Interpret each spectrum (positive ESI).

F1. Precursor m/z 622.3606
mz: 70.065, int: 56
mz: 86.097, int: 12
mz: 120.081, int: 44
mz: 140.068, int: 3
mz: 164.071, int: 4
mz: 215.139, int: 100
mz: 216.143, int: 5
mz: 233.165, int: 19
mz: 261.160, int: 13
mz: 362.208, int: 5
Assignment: Ion C34H48N5O6+, likely [M+H]+ of C34H47N5O6; structure open. Class: Polypeptides. It comes off at 243 s.
Peaks: 70.065: C4H8N+; 86.097: C5H12N+; 120.081: C8H10N+; 215.139: C10H19N2O3+; 233.165: C14H21N2O+; 261.160: C15H21N2O2+; 362.208: C19H28N3O4+

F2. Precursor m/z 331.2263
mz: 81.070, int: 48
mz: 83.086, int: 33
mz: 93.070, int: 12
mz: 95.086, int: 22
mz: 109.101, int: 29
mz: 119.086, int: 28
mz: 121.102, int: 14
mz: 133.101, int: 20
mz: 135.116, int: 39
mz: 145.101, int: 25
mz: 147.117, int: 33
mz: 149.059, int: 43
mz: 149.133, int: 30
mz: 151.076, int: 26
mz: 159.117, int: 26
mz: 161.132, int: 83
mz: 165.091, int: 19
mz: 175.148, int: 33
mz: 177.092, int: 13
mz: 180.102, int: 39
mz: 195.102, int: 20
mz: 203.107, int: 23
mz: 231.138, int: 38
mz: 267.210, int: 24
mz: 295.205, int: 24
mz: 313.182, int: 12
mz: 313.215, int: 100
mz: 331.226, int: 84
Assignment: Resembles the [M+H-H2O]+ spectrum of Androsterone (CC12CCC3C(CCC4CC(O)CCC43C)C1CCC2=O, m/z 273.2213); the precursor differs by +C2H2O2. That gives C21H31O3+. The link is tentative. It comes off at 251 s.
Peaks: 81.070: C6H9+; 83.086: C6H11+; 93.070: C7H9+; 95.086: C7H11+; 109.101: C8H13+; 119.086: C9H11+; 121.102: C9H13+; 133.101: C10H13+; 135.116: C10H15+; 145.101: C11H13+; 147.117: C11H15+; 149.059: C9H9O2+; 149.133: C11H17+; 151.076: C9H11O2+; 159.117: C12H15+; 161.132: C12H17+; 165.091: C10H13O2+; 175.148: C13H19+; 177.092: C11H13O2+; 195.102: C11H15O3+; 203.107: C13H15O2+; 231.138: C15H19O2+; 313.215: C21H29O2+ (H2O lost); 331.226: C21H31O3+ precursor

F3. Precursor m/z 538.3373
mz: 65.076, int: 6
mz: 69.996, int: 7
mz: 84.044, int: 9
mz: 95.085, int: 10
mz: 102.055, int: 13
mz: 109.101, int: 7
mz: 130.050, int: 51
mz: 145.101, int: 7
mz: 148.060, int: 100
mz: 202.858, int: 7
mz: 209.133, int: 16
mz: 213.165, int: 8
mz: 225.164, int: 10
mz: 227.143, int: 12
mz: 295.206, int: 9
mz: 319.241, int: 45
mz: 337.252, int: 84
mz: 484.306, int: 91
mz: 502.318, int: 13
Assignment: [M+H]+ of C29H47NO8. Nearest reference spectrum Glu-CA, CC(CCC(=O)NC(CCC(=O)O)C(=O)O)C1CCC2C3C(O)CC4CC(O)CCC4(C)C3CC(O)C12C; the fit is partial, so an isomer is as likely. It comes off at 267 s.
Peaks: 84.044: C4H6NO+; 95.085: C7H11+; 102.055: C4H8NO2+; 109.101: C8H13+; 130.050: C5H8NO3+; 145.101: C11H13+; 148.060: C5H10NO4+; 209.133: C16H17+; 213.165: C16H21+; 225.164: C17H21+; 227.143: C16H19O+; 295.206: C21H27O+; 484.306: C29H42NO5+ (3 H2O lost); 502.318: C29H44NO6+ (2 H2O lost)

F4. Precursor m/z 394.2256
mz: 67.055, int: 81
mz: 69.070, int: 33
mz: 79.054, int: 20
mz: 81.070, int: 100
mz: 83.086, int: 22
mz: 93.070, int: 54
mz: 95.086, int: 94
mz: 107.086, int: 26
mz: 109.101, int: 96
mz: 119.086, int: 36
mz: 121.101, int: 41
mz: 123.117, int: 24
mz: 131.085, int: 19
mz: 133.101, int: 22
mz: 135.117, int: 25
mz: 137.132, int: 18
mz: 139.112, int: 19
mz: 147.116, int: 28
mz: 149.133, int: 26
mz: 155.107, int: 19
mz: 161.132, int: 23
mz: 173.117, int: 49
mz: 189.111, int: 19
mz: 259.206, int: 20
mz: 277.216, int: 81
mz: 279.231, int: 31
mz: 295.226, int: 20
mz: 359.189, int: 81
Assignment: Ion C18H36NO6S+, likely [M+NH4]+ of C18H32O6S; structure open. Class: Fatty Acyls. It comes off at 271 s.
Peaks: 67.055: C5H7+; 69.070: C5H9+; 79.054: C6H7+; 81.070: C6H9+; 83.086: C6H11+; 93.070: C7H9+; 95.086: C7H11+; 107.086: C8H11+; 109.101: C8H13+; 119.086: C9H11+; 121.101: C9H13+; 123.117: C9H15+; 131.085: C10H11+; 133.101: C10H13+; 135.117: C10H15+; 137.132: C10H17+; 139.112: C9H15O+; 147.116: C11H15+; 149.133: C11H17+; 155.107: C9H15O2+; 161.132: C12H17+; 173.117: C9H17O3+; 189.111: C9H17O4+; 295.226: C18H31O3+ (H5NO3S lost); 359.189: C18H31O5S+ (H2O + NH3 lost)

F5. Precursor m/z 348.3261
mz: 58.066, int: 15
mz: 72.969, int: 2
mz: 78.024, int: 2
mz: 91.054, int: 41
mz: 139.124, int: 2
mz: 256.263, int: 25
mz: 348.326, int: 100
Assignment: The ion is C23H42NO+. Class: Benzene and substituted derivatives. It comes off at 308 s.
Peaks: 58.066: C3H8N+; 91.054: C7H7+; 256.263: C16H34NO+ (C7H8 lost); 348.326: C23H42NO+ precursor

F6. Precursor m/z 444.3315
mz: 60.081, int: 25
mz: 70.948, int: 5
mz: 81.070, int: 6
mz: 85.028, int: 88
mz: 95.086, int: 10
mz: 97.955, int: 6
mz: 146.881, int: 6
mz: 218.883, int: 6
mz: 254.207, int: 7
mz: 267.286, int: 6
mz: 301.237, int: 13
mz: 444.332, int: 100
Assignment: Level 3: CAR 17:1;O2 | C24H45NO6 | [M+H]+. It comes off at 313 s.
Peaks: 60.081: C3H10N+; 81.070: C6H9+; 85.028: C4H5O2+; 95.086: C7H11+; 301.237: C17H33O4+; 444.332: C24H46NO6+ precursor

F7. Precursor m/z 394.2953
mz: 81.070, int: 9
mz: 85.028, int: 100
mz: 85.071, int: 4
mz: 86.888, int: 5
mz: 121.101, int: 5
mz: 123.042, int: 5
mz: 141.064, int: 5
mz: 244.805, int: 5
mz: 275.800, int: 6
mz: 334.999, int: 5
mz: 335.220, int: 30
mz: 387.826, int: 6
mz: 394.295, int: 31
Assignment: The ion is C23H40NO4+. Class: Fatty Acyls. It comes off at 357 s.
Peaks: 81.070: C6H9+; 85.028: C4H5O2+; 121.101: C9H13+; 335.220: C20H31O4+ (C3H9N lost); 394.295: C23H40NO4+ precursor

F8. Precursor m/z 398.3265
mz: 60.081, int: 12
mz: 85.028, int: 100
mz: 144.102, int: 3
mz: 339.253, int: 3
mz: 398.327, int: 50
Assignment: The ion is C23H44NO4+. It comes off at 367 s.
Peaks: 60.081: C3H10N+; 85.028: C4H5O2+; 398.327: C23H44NO4+ precursor

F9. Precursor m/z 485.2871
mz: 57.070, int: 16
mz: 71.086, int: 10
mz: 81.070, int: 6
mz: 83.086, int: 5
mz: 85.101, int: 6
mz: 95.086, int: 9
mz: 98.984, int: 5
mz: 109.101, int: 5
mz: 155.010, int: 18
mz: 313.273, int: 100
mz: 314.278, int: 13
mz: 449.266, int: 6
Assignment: [M+H]+ of C22H45O9P. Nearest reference: LPG 16:0; the fit is partial. It comes off at 383 s.
Peaks: 109.101: C8H13+; 155.010: C3H8O5P+; 313.273: C19H37O3+; 449.266: C22H42O7P+ (2 H2O lost)

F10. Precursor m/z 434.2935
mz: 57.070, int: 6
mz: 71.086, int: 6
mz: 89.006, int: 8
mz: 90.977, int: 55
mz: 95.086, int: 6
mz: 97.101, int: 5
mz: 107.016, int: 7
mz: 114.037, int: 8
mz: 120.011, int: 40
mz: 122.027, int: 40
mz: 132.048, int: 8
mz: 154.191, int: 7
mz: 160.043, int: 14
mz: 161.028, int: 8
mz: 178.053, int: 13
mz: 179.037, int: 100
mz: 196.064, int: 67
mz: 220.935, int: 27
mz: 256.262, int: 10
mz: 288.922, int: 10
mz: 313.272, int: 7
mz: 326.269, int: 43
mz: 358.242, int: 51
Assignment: Ion C22H44NO5S+, likely [M+H]+ of C22H43NO5S; structure open. Class: Carboxylic acids and derivatives. It comes off at 403 s.
Peaks: 57.070: C4H9+; 71.086: C5H11+; 89.006: C3H5OS+; 95.086: C7H11+; 97.101: C7H13+; 107.016: C3H7O2S+; 114.037: C5H8NS+; 120.011: C3H6NO2S+; 122.027: C3H8NO2S+; 132.048: C5H10NOS+; 160.043: C6H10NO2S+; 178.053: C6H12NO3S+; 179.037: C6H11O4S+; 196.064: C6H14NO4S+; 326.269: C19H36NO3+; 358.242: C19H36NO3S+ (C3H8O2 lost)
Chance of each structure for C22H43NO5S [M+H]+: CCCCCCCCCCCCCCCC(=O)NC(CSCC(O)CO)C(=O)O 0.50; CCCCCCCCCCCCCCCC(=O)NC(CSC(CO)CO)C(=O)O 0.09; none of these 0.41

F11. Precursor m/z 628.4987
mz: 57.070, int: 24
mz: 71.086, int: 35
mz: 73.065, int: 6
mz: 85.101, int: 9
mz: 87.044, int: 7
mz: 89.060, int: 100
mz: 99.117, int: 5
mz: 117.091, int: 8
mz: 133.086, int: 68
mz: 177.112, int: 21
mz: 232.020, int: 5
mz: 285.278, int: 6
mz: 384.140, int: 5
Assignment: Level 3: related to the [M+NH4]+ ion of Polidocanol, CCCCCCCCCCCCOCCOCCOCCOCCOCCOCCOCCOCCOCCO, with +C2H4 (+28.0313 Da). So [M+NH4]+ of C32H66O10. Most simply C2H4 more (chain two carbons longer, or two methyls), position undetermined. Treat the relationship as a lead only. It comes off at 461 s.
Peaks: 57.070: C4H9+; 71.086: C5H11+; 73.065: C4H9O+; 85.101: C6H13+; 87.044: C4H7O2+; 89.060: C4H9O2+; 99.117: C7H15+; 117.091: C6H13O2+; 133.086: C6H13O3+; 177.112: C8H17O4+; 285.278: C18H37O2+

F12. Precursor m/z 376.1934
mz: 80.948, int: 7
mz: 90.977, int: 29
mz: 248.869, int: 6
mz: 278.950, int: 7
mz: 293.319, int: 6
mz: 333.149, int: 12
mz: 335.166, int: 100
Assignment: No annotation. It comes off at 468 s.

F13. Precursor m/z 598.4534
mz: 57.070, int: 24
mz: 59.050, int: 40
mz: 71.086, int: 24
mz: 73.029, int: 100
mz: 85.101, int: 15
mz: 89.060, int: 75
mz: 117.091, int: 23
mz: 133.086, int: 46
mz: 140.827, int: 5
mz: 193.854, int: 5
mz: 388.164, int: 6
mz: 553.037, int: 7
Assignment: Ion C30H64NO10+, likely [M+NH4]+ of C30H60O10; structure open. It comes off at 470 s.
Peaks: 57.070: C4H9+; 59.050: C3H7O+; 71.086: C5H11+; 73.029: C3H5O2+; 85.101: C6H13+; 89.060: C4H9O2+; 117.091: C6H13O2+; 133.086: C6H13O3+

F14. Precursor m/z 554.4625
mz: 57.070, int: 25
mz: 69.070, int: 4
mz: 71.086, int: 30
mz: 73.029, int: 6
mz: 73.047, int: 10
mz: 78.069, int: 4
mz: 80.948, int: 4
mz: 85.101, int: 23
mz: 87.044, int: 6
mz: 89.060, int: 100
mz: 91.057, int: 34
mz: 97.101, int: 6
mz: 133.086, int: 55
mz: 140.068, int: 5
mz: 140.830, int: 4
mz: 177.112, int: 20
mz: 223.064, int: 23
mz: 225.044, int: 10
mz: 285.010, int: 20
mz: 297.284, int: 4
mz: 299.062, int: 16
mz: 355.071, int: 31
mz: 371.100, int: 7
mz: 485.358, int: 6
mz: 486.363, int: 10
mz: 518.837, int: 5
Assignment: Ion C29H64NO8+, likely [M+NH4]+ of C29H60O8; structure open. It comes off at 486 s.
Peaks: 57.070: C4H9+; 69.070: C5H9+; 71.086: C5H11+; 73.029: C3H5O2+; 85.101: C6H13+; 87.044: C4H7O2+; 97.101: C7H13+
Chance of each structure for C29H60O8 [M+NH4]+: CCCCCCCCCCCCCCCOCCOCCOCCOCCOCCOCCOCCO 0.44; none of these 0.56

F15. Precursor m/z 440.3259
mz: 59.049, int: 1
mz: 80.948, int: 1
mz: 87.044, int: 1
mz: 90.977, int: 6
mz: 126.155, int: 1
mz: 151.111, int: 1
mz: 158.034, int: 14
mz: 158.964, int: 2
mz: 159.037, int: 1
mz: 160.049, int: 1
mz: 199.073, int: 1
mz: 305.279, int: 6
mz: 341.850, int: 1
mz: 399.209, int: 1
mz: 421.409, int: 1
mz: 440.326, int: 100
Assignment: Not annotated. It comes off at 486 s.

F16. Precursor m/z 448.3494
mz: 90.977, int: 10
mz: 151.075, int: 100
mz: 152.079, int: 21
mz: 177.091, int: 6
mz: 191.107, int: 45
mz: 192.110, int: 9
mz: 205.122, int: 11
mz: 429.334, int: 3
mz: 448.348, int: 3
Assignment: Unassigned. It comes off at 488 s.

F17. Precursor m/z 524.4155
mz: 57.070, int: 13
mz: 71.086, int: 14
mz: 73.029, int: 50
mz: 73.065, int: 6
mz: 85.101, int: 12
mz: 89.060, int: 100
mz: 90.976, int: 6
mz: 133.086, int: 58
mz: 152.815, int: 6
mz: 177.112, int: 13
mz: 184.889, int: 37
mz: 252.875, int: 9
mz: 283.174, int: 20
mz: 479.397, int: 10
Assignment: Ion C27H58NO8+, likely [M+NH4]+ of C27H54O8; structure open. Class: Carboxylic acids and derivatives. It comes off at 495 s.
Peaks: 57.070: C4H9+; 71.086: C5H11+; 73.029: C3H5O2+; 73.065: C4H9O+; 85.101: C6H13+; 283.174: C12H27O7+
Chance of each structure for C27H54O8 [M+NH4]+: CCCCCCCCCCCCCCOCCOCCOCCOCCOCCOCCOC=O (in silico) 0.14; none of these 0.86

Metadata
Organism: Mus musculus
Mass spectrometer: Q Exactive
Preparation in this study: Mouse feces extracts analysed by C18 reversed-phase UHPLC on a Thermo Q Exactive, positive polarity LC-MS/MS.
Sample metadata: genotype: wild type; material: feces; medium: high-fat diet
Dataset: SEED - Fpr1
